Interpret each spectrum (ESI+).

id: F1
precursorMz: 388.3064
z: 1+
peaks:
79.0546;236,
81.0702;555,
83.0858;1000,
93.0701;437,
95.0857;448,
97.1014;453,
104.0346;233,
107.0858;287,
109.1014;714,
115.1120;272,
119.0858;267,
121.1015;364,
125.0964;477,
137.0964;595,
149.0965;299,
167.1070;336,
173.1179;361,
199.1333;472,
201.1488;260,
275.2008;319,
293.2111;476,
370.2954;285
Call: Ion formula C21H42NO5+; adduct and structure open. (p = 0.96). Elutes at 790 s.
Assigned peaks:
  79.0546 = C6H7+
  81.0702 = C6H9+
  83.0858 = C6H11+
  93.0701 = C7H9+
  95.0857 = C7H11+
  97.1014 = C7H13+
  107.0858 = C8H11+
  109.1014 = C8H13+
  115.1120 = C7H15O+
  119.0858 = C9H11+
  121.1015 = C9H13+
  125.0964 = C8H13O+
  137.0964 = C9H13O+
  149.0965 = C10H13O+
  167.1070 = C10H15O2+
  173.1179 = C9H17O3+
  199.1333 = C11H19O3+ (C10H23NO2 lost)
  201.1488 = C11H21O3+ (C10H21NO2 lost)
  275.2008 = C18H27O2+ (C3H15NO3 lost)
  293.2111 = C18H29O3+ (C3H13NO2 lost)
  370.2954 = C21H40NO4+ (H2O lost)

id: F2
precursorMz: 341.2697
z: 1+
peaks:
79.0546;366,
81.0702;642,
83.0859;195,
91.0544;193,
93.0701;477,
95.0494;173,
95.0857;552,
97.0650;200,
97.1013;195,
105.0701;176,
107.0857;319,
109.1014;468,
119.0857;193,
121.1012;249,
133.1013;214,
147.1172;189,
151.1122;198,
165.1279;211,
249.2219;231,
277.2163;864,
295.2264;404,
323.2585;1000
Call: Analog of FA 18:2 ethyl ester; mass difference +31.9898, +O2. (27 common, 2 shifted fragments) Ion C20H37O4+, neutral C20H36O4. The formula is firmer than the structure. Elutes at 793 s.
Assigned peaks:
  79.0546 = C6H7+
  81.0702 = C6H9+
  83.0859 = C6H11+
  91.0544 = C7H7+
  93.0701 = C7H9+
  95.0857 = C7H11+
  97.0650 = C6H9O+
  97.1013 = C7H13+
  105.0701 = C8H9+
  107.0857 = C8H11+
  109.1014 = C8H13+
  119.0857 = C9H11+
  121.1012 = C9H13+
  133.1013 = C10H13+
  147.1172 = C11H15+ (C9H22O4 lost)
  151.1122 = C10H15O+ (C10H22O3 lost)
  165.1279 = C11H17O+ (C9H20O3 lost)
  277.2163 = C18H29O2+ (C2H8O2 lost)
  295.2264 = C18H31O3+ (C2H6O lost)

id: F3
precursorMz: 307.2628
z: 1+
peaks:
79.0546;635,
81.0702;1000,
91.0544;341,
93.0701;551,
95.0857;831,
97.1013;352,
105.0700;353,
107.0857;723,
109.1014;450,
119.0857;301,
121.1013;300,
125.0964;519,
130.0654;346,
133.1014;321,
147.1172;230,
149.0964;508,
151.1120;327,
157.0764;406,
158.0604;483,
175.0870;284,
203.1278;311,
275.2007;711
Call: Ion formula C20H35O2+; adduct and structure open. (p = 1.00). Elutes at 786 s.
Assigned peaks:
  79.0546 = C6H7+
  81.0702 = C6H9+
  91.0544 = C7H7+
  93.0701 = C7H9+
  95.0857 = C7H11+
  97.1013 = C7H13+
  105.0700 = C8H9+
  107.0857 = C8H11+
  109.1014 = C8H13+ (C12H22O2 lost)
  119.0857 = C9H11+ (C11H24O2 lost)
  121.1013 = C9H13+ (C11H22O2 lost)
  125.0964 = C8H13O+ (C12H22O lost)
  133.1014 = C10H13+ (C10H22O2 lost)
  147.1172 = C11H15+ (C9H20O2 lost)
  149.0964 = C10H13O+ (C10H22O lost)
  151.1120 = C10H15O+ (C10H20O lost)

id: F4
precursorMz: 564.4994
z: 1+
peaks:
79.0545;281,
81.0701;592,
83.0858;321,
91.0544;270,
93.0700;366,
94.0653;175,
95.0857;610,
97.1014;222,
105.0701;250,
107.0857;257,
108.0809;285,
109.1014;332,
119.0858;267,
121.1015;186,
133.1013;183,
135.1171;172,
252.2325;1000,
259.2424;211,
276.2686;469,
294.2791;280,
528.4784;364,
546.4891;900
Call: Level 4: C35H66NO4+. Elutes at 790 s.
Assigned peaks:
  79.0545 = C6H7+
  81.0701 = C6H9+
  83.0858 = C6H11+
  91.0544 = C7H7+
  93.0700 = C7H9+
  94.0653 = C6H8N+
  95.0857 = C7H11+
  97.1014 = C7H13+
  105.0701 = C8H9+
  107.0857 = C8H11+
  108.0809 = C7H10N+
  109.1014 = C8H13+
  119.0858 = C9H11+
  121.1015 = C9H13+
  133.1013 = C10H13+
  135.1171 = C10H15+
  252.2325 = C16H30NO+
  259.2424 = C19H31+
  276.2686 = C19H34N+
  294.2791 = C19H36NO+
  528.4784 = C35H62NO2+ (2 H2O lost)
  546.4891 = C35H64NO3+ (H2O lost)

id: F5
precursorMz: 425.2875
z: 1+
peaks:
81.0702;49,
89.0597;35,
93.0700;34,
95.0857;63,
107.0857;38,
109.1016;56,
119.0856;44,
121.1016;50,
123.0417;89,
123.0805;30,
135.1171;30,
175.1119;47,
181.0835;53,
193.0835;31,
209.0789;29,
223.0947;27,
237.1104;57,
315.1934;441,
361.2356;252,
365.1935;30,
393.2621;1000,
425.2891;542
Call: Ion C22H42NaO6+, likely [M+Na]+ of C22H42O6; structure open. (p = 0.93). Elutes at 798 s.
Assigned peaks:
  81.0702 = C6H9+
  95.0857 = C7H11+
  109.1016 = C8H13+
  119.0856 = C9H11+
  121.1016 = C9H13+
  123.0417 = C5H8NaO2+
  175.1119 = C12H15O+
  181.0835 = C8H14NaO3+
  237.1104 = C11H18NaO4+ (C11H24O2 lost)
  393.2621 = C21H38NaO5+ (CH4O lost)
  425.2891 = C22H42NaO6+ (precursor)

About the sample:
Organism: Solanum lycopersicum
Acquired on: Q Exactive
Study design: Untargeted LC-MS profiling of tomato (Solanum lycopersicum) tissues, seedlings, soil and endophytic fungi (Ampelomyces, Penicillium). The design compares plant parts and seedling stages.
Extract: methanol-water (1:1)
Material: Roots
Method: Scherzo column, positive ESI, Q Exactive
Project: Tomato Endophyte Positive Mode
MassIVE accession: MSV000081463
